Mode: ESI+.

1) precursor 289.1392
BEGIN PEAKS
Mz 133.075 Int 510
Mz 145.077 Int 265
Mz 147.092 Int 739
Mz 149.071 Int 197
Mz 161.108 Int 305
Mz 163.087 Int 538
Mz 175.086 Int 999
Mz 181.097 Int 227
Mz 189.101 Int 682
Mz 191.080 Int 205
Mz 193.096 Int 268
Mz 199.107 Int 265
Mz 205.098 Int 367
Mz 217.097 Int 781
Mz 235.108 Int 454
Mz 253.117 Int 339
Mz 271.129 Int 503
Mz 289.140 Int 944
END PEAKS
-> C12H21N2O6+; most likely C12H20N2O6 as [M+H]+. No structure assigned. tR 0.3 min.
Fragment ions: 133.075 C8H9N2+; 145.077 C9H9N2+; 147.092 C9H11N2+; 149.071 C8H9N2O+; 161.108 C10H13N2+; 163.087 C9H11N2O+; 175.086 C10H11N2O+; 181.097 C9H13N2O2+; 189.101 C11H13N2O+; 193.096 C10H13N2O2+ (loss of C2H8O4); 199.107 C9H15N2O3+ (loss of C3H6O3); 217.097 C12H13N2O2+ (loss of H8O4); 235.108 C12H15N2O3+ (loss of 3 H2O); 271.129 C12H19N2O5+ (loss of H2O); 289.140 precursor
Structure candidates for C12H20N2O6 [M+H]+, most likely first: 4-[6-(2,3,4-trihydroxybutyl)pyrazin-2-yl]butane-1,2,3-triol, OCC(O)C(O)Cc1cncc(CC(O)C(O)CO)n1 9%; 4-[5-(2,3,4-trihydroxybutyl)pyrazin-2-yl]butane-1,2,3-triol, OCC(O)C(O)Cc1cnc(CC(O)C(O)CO)cn1 (in silico) 6%; none of these 85%

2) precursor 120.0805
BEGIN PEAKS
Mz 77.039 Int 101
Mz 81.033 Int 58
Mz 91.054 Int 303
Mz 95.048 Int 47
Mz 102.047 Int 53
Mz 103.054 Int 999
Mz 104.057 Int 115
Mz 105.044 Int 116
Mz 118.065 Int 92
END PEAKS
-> Ion formula C8H10N+; adduct and structure open. tR 0.5 min.
Fragment ions: 77.039 C6H5+ (loss of C2H5N); 91.054 C7H7+ (loss of CH3N); 103.054 C8H7+ (loss of NH3)

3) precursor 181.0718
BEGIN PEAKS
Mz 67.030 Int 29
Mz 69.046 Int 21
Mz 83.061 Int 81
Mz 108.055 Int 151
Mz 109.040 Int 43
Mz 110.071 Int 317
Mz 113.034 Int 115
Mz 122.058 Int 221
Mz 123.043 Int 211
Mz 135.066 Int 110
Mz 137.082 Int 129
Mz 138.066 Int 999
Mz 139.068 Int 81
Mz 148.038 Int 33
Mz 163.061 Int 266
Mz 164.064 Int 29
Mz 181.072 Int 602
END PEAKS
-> [M+H]+, C7H8N4O2, c1(=O)[nH]c(=O)n(C)c2ncn(C)c12, Theobromine [level 2]. tR 0.7 min.
Fragment ions: 67.030 C3H3N2+; 69.046 C3H5N2+; 83.061 C4H7N2+ (loss of C3H2N2O2); 108.055 C5H6N3+ (loss of C2H3NO2); 109.040 C5H5N2O+ (loss of C2H4N2O); 110.071 C5H8N3+ (loss of C2HNO2); 113.034 C4H5N2O2+ (loss of C3H4N2); 122.058 C5H6N4+•; 123.043 C5H5N3O+•; 135.066 C6H7N4+ (loss of CH2O2); 137.082 C6H9N4+ (loss of CO2); 138.066 C6H8N3O+ (loss of HNCO); 163.061 C7H7N4O+ (loss of H2O); 181.072 precursor

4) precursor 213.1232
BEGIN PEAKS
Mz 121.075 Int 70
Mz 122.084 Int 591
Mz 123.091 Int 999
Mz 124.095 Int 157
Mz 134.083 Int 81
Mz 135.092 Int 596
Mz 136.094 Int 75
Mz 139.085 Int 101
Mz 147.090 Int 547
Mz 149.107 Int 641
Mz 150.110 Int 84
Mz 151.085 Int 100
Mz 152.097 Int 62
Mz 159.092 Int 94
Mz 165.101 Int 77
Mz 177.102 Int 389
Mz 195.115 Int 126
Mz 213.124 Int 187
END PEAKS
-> C10H17N2O3+; most likely C10H16N2O3 as [M+H]+. No structure assigned. tR 0.8 min.
Fragment ions: 121.075 C7H9N2+ (loss of C3H8O3); 122.084 C7H10N2+•; 123.091 C7H11N2+ (loss of C3H6O3); 135.092 C8H11N2+ (loss of C2H6O3); 147.090 C9H11N2+ (loss of CH6O3); 149.107 C9H13N2+ (loss of CH2O2 + H2O); 159.092 C10H11N2+ (loss of 3 H2O); 177.102 C10H13N2O+ (loss of 2 H2O); 213.124 precursor
Structure candidates for C10H16N2O3 [M+H]+, most likely first: 4-(5,6-dimethylpyrazin-2-yl)butane-1,2,3-triol, Cc1ncc(CC(O)C(O)CO)nc1C 13%; Cc1cnc(C)c(CC(O)C(O)CO)n1 (in silico) 6%; Cc1cnc(CC(O)C(O)CO)c(C)n1 (in silico) 3%; none of these 78%

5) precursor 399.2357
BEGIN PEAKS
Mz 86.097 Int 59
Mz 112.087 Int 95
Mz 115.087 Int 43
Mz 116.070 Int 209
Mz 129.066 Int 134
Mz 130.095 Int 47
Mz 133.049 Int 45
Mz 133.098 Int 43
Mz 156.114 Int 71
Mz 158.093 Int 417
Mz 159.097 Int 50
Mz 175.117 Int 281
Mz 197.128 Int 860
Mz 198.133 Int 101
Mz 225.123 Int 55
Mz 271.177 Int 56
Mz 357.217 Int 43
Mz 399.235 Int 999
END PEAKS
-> C17H31N6O5+; most likely C17H30N6O5 as [M+H]+. No structure assigned. tR 0.9 min.
Fragment ions: 112.087 C5H10N3+; 115.087 C5H11N2O+; 116.070 C5H10NO2+; 129.066 C5H9N2O2+; 133.049 C5H9O4+; 133.098 C5H13N2O2+; 158.093 C6H12N3O2+; 197.128 C10H17N2O2+; 225.123 C11H17N2O3+; 271.177 C12H23N4O3+; 399.235 precursor
Structure candidates for C17H30N6O5 [M+H]+, most likely first: CC(C)CC(NC(=O)C1CCC(=O)N1)C(=O)NC(CCCN=C(N)N)C(=O)O 45%; Pyroglutamylisoleucylarginine, CCC(C)C(NC(=O)C1CCC(=O)N1)C(=O)NC(CCCN=C(N)N)C(=O)O 12%; none of these 43%

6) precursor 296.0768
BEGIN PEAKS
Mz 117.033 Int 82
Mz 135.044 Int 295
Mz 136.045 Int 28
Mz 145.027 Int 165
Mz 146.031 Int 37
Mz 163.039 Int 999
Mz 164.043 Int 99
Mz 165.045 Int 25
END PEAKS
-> Ion formula C13H14NO7+; adduct and structure open. tR 1.4 min.
Fragment ions: 117.033 C8H5O+; 135.044 C8H7O2+; 145.027 C9H5O2+; 163.039 C9H7O3+

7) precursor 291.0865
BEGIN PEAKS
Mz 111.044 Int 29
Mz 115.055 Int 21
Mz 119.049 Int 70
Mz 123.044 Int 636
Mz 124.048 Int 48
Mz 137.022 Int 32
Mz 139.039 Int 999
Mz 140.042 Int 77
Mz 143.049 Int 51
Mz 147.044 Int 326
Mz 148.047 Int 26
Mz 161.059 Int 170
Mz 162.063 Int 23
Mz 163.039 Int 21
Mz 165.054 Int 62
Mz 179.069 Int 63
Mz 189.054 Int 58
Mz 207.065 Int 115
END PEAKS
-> epicatechin, C15H14O6, [M+H]+, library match (level 2). SMILES Oc1cc(O)c2c(c1)OC(c1ccc(O)c(O)c1)C(O)C2 The spectrum does not separate it from 3`,4,4`,5,7-Pentahydroxyflavan (Oc1cc(O)c2c(c1)OC(c1ccc(O)c(O)c1)CC2O). tR 1.7 min.
Fragment ions: 111.044 C6H7O2+; 115.055 C9H7+; 119.049 C8H7O+; 123.044 C7H7O2+; 137.022 C7H5O3+; 139.039 C7H7O3+; 143.049 C10H7O+; 147.044 C9H7O2+; 161.059 C10H9O2+; 163.039 C9H7O3+; 165.054 C9H9O3+; 179.069 C10H11O3+; 189.054 C11H9O3+; 207.065 C11H11O4+ (loss of C4H4O2)

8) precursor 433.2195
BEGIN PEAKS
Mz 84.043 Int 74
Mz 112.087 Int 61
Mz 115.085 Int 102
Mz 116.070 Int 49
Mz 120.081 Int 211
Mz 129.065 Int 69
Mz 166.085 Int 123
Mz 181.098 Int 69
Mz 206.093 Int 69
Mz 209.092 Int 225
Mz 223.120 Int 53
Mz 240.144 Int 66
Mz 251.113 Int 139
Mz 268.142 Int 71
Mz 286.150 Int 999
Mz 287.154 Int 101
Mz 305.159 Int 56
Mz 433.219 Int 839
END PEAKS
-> C20H29N6O5+; most likely C20H28N6O5 as [M+H]+. No structure assigned. tR 2.9 min.
Fragment ions: 84.043 C4H6NO+; 112.087 C5H10N3+; 116.070 C5H10NO2+; 120.081 C8H10N+; 129.065 C5H9N2O2+; 206.093 C10H12N3O2+; 209.092 C10H13N2O3+; 240.144 C10H18N5O2+; 251.113 C11H15N4O3+; 286.150 C11H20N5O4+; 305.159 C15H21N4O3+; 433.219 precursor
Structure candidates, most likely first: N=C(N)NCCCC(NC(=O)C1CCC(=O)N1)C(=O)NC(Cc1ccccc1)C(=O)O as [M+H]+ (in silico) 14%; Glu-Arg-Phe, NC(N)=NCCCC(NC(=O)C(N)CCC(=O)O)C(=O)NC(Cc1ccccc1)C(=O)O as [M+H-H2O]+ 4%; none of these 82%

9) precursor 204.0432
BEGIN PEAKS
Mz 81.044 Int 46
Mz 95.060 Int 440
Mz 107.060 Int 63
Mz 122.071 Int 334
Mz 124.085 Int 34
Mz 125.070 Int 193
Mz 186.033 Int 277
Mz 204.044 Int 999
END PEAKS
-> C6H10N3O3S+; most likely C6H9N3O3S as [M+H]+. No structure assigned. tR 3.0 min.
Fragment ions: 81.044 C4H5N2+; 95.060 C5H7N2+; 107.060 C6H7N2+ (loss of H3NO3S); 122.071 C6H8N3+ (loss of H2O3S); 125.070 C6H9N2O+ (loss of HNO2S); 186.033 C6H8N3O2S+ (loss of H2O); 204.044 precursor

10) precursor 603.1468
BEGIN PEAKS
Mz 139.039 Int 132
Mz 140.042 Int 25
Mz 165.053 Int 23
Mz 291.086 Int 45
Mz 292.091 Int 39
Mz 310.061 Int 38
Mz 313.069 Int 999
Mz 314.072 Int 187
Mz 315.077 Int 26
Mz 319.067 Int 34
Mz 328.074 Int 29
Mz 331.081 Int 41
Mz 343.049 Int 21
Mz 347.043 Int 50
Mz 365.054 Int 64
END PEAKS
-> Ion formula C30H28NaO12+; adduct and structure open. tR 3.1 min.
Fragment ions: 139.039 C7H7O3+; 291.086 C15H15O6+; 313.069 C15H14NaO6+; 331.081 C17H15O7+

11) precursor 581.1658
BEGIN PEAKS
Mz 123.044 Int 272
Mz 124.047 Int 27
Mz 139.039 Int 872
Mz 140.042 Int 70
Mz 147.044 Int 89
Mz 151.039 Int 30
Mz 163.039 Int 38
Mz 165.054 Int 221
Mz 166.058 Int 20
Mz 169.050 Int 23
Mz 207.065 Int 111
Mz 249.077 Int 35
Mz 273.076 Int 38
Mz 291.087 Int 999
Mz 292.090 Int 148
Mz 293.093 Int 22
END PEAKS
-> Ion formula C30H29O12+; adduct and structure open. tR 3.1 min.
Fragment ions: 123.044 C7H7O2+; 139.039 C7H7O3+; 147.044 C9H7O2+; 165.054 C9H9O3+; 207.065 C11H11O4+; 291.087 C15H15O6+

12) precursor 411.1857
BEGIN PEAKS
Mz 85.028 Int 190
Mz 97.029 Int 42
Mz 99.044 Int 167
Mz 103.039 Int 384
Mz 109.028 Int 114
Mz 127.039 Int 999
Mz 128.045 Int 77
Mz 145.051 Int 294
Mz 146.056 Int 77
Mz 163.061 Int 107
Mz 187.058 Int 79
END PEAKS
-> C17H31O11+; most likely C17H30O11 as [M+H]+. No structure assigned. Likely class: Saccharolipids. tR 3.2 min.
Fragment ions: 85.028 C4H5O2+; 97.029 C5H5O2+; 99.044 C5H7O2+; 103.039 C4H7O3+; 109.028 C6H5O2+; 127.039 C6H7O3+; 163.061 C6H11O5+
Structure candidates for C17H30O11 [M+H]+, most likely first: CC(O)CC(C)OC1OC(COC(=O)CC(C)(O)CC(=O)O)C(O)C(O)C1O (in silico) 13%; none of these 87%

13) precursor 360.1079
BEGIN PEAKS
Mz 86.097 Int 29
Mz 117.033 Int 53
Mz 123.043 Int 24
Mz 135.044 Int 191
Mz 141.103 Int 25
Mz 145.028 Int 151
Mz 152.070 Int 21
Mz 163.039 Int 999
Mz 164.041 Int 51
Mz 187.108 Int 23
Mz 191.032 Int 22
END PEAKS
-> Ion formula C18H18NO7+; adduct and structure open. tR 3.5 min.
Fragment ions: 117.033 C8H5O+; 135.044 C8H7O2+; 145.028 C9H5O2+; 163.039 C9H7O3+

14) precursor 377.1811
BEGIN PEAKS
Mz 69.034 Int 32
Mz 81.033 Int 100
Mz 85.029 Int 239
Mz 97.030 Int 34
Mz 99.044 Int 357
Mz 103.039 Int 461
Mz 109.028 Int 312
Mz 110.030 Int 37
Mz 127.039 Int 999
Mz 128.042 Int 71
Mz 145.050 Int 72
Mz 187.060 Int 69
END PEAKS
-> Ion formula C17H29O9+; adduct and structure open. tR 3.9 min.
Fragment ions: 81.033 C5H5O+; 85.029 C4H5O2+; 99.044 C5H7O2+; 103.039 C4H7O3+; 109.028 C6H5O2+; 127.039 C6H7O3+; 145.050 C6H9O4+; 187.060 C8H11O5+
Structure candidates for C17H30O10 [M+H-H2O]+, most likely first: CCCC(C)OC1OC(COC(=O)CC(C)(O)CC(=O)O)C(O)C(O)C1O 11%; none of these 89%

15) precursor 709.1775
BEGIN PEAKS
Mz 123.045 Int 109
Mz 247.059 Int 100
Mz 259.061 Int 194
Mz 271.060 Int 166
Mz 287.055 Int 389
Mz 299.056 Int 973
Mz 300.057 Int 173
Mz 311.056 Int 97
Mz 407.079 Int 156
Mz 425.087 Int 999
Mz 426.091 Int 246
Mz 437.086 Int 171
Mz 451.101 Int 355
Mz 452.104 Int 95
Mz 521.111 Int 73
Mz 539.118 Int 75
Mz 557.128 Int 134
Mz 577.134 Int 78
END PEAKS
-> C35H33O16+; most likely C35H32O16 as [M+H]+. No structure assigned. tR 3.9 min.
Fragment ions: 123.045 C7H7O2+; 247.059 C13H11O5+; 259.061 C14H11O5+; 271.060 C15H11O5+; 287.055 C15H11O6+; 299.056 C16H11O6+; 311.056 C17H11O6+; 425.087 C22H17O9+; 437.086 C23H17O9+; 451.101 C24H19O9+; 539.118 C27H23O12+; 557.128 C27H25O13+; 577.134 C30H25O12+
Structure candidates for C35H32O16 [M+H]+, most likely first: Epicatechin-(2alpha->7,4alpha->8)-epicatechin 3-arabinoside, Oc1cc(O)c2c(c1)OC1(c3ccc(O)c(O)c3)Oc3cc(O)c4c(c3C2C1OC1OCC(O)C(O)C1O)OC(c1ccc(O)c(O)c1)C(O)C4 38%; Oc1ccc(C2Oc3c(c(O)cc4c3C3c5c(O)cc(OC6OCC(O)C(O)C6O)cc5OC(c5ccc(O)c(O)c5)(O4)C3O)CC2O)cc1O (in silico) 5%; none of these 57%

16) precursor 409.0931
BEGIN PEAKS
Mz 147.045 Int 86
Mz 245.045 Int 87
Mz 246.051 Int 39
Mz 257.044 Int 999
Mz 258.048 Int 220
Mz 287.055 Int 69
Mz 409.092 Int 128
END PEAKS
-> C22H17O8+; most likely C22H16O8 as [M+H]+. No structure assigned. tR 4.0 min.
Fragment ions: 245.045 C13H9O5+; 257.044 C14H9O5+; 287.055 C15H11O6+; 409.092 precursor
Structure candidates for C22H17O8 [M]+, most likely first: Oc1cc(O)c2cc3c4c(c(O)cc3[o+]c2c1)CC(O)C(c1ccc(O)c(O)c1)O4 14%; none of these 86%

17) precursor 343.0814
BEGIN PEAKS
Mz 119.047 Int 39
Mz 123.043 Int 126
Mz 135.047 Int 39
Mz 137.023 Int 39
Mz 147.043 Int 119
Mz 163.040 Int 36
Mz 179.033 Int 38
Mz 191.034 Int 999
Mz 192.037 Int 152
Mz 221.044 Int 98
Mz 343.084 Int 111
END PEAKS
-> C18H15O7+; most likely C18H14O7 as [M+H]+. No structure assigned. tR 4.1 min.
Fragment ions: 123.043 C7H7O2+; 191.034 C10H7O4+; 221.044 C11H9O5+; 343.084 precursor
Structure candidates for C18H14O7 [M+H]+, most likely first: O=c1ccc2c(O)cc3c(c2o1)CC(O)C(c1ccc(O)c(O)c1)O3 14%; Phyllocoumarin, O=c1ccc2c3c(c(O)cc2o1)CC(O)C(c1ccc(O)c(O)c1)O3 10%; none of these 76%

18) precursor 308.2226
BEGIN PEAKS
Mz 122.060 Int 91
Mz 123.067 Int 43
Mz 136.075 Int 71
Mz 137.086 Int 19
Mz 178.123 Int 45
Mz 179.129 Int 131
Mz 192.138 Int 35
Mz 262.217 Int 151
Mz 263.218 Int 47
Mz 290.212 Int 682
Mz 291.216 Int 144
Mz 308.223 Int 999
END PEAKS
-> C18H30NO3+; most likely C18H29NO3 as [M+H]+. No structure assigned. tR 4.7 min.
Fragment ions: 122.060 C7H8NO+; 136.075 C8H10NO+; 178.123 C11H16NO+; 192.138 C12H18NO+; 262.217 C17H28NO+ (loss of CH2O2); 290.212 C18H28NO2+ (loss of H2O); 308.223 precursor

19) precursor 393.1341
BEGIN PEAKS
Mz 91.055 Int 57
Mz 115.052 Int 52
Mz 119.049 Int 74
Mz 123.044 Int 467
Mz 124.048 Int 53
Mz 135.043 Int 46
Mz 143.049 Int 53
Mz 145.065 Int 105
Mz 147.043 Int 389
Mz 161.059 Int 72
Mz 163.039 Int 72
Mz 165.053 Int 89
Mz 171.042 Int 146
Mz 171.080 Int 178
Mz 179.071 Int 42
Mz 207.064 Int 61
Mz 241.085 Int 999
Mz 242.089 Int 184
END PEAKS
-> C23H21O6+; most likely C23H20O6 as [M+H]+. No structure assigned. tR 5.0 min.
Fragment ions: 91.055 C7H7+; 119.049 C8H7O+; 123.044 C7H7O2+; 135.043 C8H7O2+; 143.049 C10H7O+; 145.065 C10H9O+; 147.043 C9H7O2+; 161.059 C10H9O2+; 163.039 C9H7O3+; 171.080 C12H11O+; 179.071 C10H11O3+; 207.064 C11H11O4+; 241.085 C15H13O3+
Structure candidates for C23H20O6 [M+H]+, most likely first: Oc1ccc(C2Oc3c(C=Cc4ccccc4)c(O)cc(O)c3CC2O)cc1O (in silico) 17%; none of these 83%

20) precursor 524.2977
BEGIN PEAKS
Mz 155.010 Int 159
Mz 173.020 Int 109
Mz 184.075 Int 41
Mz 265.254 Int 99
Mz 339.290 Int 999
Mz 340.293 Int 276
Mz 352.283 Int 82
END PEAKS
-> Ion formula C24H47NO9P+; adduct and structure open. tR 7.0 min.
Fragment ions: 155.010 C3H8O5P+; 173.020 C3H10O6P+; 184.075 C12H10NO+; 339.290 C21H39O3+; 352.283 C21H38NO3+

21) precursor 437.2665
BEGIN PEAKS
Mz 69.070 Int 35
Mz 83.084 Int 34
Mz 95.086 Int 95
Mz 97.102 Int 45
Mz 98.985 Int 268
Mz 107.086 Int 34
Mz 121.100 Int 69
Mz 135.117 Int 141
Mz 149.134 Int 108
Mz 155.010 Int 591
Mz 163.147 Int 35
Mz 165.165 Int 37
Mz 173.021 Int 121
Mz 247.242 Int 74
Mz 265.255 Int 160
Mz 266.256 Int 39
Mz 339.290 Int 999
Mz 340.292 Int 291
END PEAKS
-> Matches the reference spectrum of LPA 18:1: C21H41O7P, ion [M+H]+. tR 7.6 min.
Fragment ions: 95.086 C7H11+; 98.985 H4O4P+; 107.086 C8H11+; 135.117 C10H15+; 155.010 C3H8O5P+; 173.021 C3H10O6P+; 247.242 C18H31+; 339.290 C21H39O3+ (loss of H3PO4)

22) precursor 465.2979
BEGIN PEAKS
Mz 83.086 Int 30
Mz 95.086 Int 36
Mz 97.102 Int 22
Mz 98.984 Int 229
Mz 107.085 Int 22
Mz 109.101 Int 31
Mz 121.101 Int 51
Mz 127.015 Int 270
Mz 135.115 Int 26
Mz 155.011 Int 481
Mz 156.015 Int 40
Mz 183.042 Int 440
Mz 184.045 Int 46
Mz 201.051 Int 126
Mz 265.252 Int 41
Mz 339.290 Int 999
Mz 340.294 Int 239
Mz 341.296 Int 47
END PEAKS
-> C23H46O7P+; most likely C23H45O7P as [M+H]+. No structure assigned. Likely class: Glycerophospholipids. tR 8.0 min.
Fragment ions: 98.984 H4O4P+; 121.101 C9H13+; 127.015 C2H8O4P+; 155.011 C3H8O5P+; 183.042 C5H12O5P+; 265.252 C18H33O+; 339.290 C21H39O3+
Structure candidates for C23H45O7P [M+H]+, most likely first: CCCCCCCCC=CCCCCCCCC(=O)OCC(O)COP(=O)(O)OCC 48%; CCCCCCCCC=CCCCCCCCC(=O)OCC(O)COP(=O)(OC)OC 19%; none of these 33%

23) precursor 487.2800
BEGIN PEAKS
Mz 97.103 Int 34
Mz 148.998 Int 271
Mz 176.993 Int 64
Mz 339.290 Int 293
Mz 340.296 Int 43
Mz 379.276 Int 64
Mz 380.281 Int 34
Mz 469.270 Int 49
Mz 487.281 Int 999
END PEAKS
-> C23H45NaO7P+; most likely C23H45O7P as [M+Na]+. No structure assigned. Likely class: Glycerophospholipids. tR 8.0 min.
Fragment ions: 176.993 C3H7NaO5P+; 339.290 C21H39O3+; 469.270 C23H43NaO6P+ (loss of H2O); 487.281 precursor
Structure candidates for C23H45O7P [M+Na]+, most likely first: CCCCCCCCC=CCCCCCCCC(=O)OCC(O)COP(=O)(O)OCC 45%; CCCCCCCCC=CCCCCCCCC(=O)OCC(O)COP(=O)(OC)OC 25%; none of these 30%

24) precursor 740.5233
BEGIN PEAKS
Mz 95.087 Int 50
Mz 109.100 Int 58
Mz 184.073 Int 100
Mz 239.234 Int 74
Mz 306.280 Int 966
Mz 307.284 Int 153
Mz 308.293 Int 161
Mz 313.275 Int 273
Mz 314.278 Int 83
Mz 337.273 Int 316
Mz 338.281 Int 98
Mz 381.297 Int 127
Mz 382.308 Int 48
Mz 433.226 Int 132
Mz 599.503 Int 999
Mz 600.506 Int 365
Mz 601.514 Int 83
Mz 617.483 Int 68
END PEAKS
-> Ion formula C41H75NO8P+; adduct and structure open. tR 9.1 min.
Fragment ions: 109.100 C8H13+; 184.073 C5H15NO4P+; 306.280 C20H36NO+; 308.293 C20H38NO+; 313.275 C22H35N+•; 337.273 C21H37O3+; 338.281 C17H41NO3P+; 382.308 C19H45NO4P+; 599.503 C39H67O4+

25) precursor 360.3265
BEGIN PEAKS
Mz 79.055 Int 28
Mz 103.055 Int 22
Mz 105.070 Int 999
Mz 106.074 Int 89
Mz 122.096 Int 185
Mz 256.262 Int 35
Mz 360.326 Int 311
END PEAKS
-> C24H42NO+; most likely C24H41NO as [M+H]+. No structure assigned. tR 9.4 min.
Fragment ions: 105.070 C8H9+; 122.096 C8H12N+; 360.326 precursor
Structure candidates for C24H41NO [M+H]+, most likely first: C16 0 N-Acyl 2-phenylethylamine, CCCCCCCCCCCCCCCC(=O)NCCc1ccccc1 30%; none of these 70%

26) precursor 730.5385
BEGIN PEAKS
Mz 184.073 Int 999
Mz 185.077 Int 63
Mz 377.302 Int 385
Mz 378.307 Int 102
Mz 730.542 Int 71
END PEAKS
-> Lipid: PC 32:2 (C40H76NO8P, [M+H]+). tR 9.5 min.
Fragment ions: 184.073 C5H15NO4P+; 730.542 precursor

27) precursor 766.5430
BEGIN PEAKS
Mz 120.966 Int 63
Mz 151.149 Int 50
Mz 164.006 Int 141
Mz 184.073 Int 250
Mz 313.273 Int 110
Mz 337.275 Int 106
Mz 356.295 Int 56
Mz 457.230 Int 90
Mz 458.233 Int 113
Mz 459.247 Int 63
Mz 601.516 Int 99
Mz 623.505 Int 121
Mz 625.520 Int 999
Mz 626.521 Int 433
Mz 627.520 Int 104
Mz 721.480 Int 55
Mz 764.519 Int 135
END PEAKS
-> Ion formula C43H77NO8P+; adduct and structure open. Likely class: Glycerophospholipids. tR 9.9 min.
Fragment ions: 184.073 C5H15NO4P+; 313.273 C19H37O3+; 356.295 C24H38NO+; 601.516 C39H69O4+; 623.505 C41H67O4+; 625.520 C41H69O4+; 721.480 C41H70O8P+ (loss of C2H7N)

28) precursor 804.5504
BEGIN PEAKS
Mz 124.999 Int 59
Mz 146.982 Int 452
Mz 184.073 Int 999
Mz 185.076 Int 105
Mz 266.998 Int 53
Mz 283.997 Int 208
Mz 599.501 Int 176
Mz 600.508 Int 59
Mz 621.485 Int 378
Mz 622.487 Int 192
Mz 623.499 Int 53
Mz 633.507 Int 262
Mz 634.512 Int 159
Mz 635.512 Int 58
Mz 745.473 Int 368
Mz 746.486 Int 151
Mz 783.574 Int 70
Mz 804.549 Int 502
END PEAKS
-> Ion formula C44H80NNaO8P+; adduct and structure open. tR 9.9 min.
Fragment ions: 146.982 C2H5NaO4P+; 746.486 C41H72NaO8P+•; 804.549 precursor

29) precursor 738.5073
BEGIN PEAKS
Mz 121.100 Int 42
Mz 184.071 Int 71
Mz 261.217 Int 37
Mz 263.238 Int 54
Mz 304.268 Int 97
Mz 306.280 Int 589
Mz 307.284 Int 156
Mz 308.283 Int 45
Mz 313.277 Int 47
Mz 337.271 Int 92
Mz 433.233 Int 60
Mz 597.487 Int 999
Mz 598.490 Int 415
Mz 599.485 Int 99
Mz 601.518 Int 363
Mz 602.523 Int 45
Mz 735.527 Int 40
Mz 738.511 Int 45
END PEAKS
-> Ion formula C41H73NO8P+; adduct and structure open. Likely class: Glycerophospholipids. tR 10.2 min.
Fragment ions: 306.280 C20H36NO+; 433.233 C21H38O7P+; 597.487 C39H65O4+; 601.518 C39H69O4+; 738.511 precursor

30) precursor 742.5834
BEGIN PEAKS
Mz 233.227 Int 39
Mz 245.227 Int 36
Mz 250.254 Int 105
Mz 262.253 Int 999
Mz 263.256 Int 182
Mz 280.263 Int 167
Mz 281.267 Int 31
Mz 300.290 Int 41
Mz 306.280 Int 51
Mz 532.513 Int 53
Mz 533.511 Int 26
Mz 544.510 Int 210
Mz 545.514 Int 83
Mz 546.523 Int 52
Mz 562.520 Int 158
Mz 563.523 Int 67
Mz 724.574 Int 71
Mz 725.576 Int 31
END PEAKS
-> C42H80NO9+; most likely C42H79NO9 as [M+H]+. No structure assigned. tR 10.5 min.
Fragment ions: 262.253 C18H32N+; 280.263 C18H34NO+; 300.290 C18H38NO2+; 306.280 C20H36NO+; 544.510 C36H66NO2+; 546.523 C36H68NO2+; 562.520 C36H68NO3+; 724.574 C42H78NO8+ (loss of H2O)

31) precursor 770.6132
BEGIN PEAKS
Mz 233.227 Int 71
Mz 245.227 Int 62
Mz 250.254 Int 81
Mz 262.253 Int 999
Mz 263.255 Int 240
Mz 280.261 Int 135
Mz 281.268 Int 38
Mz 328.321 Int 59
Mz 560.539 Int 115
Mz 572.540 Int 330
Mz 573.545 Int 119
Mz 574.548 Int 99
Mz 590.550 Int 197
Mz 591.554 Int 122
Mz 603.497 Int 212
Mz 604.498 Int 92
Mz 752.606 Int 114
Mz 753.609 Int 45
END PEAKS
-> Lipid HexCer 38:2;O3 (C44H83NO9, [M+H]+); chains and positions are not fixed. tR 11.0 min.
Fragment ions: 245.227 C18H29+; 250.254 C17H32N+; 262.253 C18H32N+; 328.321 C20H42NO2+; 560.539 C37H70NO2+; 572.540 C38H70NO2+; 590.550 C38H72NO3+; 752.606 C44H82NO8+ (loss of H2O)

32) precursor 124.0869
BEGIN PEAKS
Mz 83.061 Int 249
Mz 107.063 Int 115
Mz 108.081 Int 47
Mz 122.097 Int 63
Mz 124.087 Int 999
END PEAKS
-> Ion formula C6H10N3+; adduct and structure open. tR 13.2 min.
Fragment ions: 83.061 C4H7N2+ (loss of C2H3N); 124.087 precursor

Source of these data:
Source given for the study: food metagenome
MS platform: maXis
Food source: plant
Extract: ethanol-water (19:1)
Material: dark chocolate 72%
Method: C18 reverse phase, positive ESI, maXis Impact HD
Project: GFOP - Food - Italy - Italy plate2
Repository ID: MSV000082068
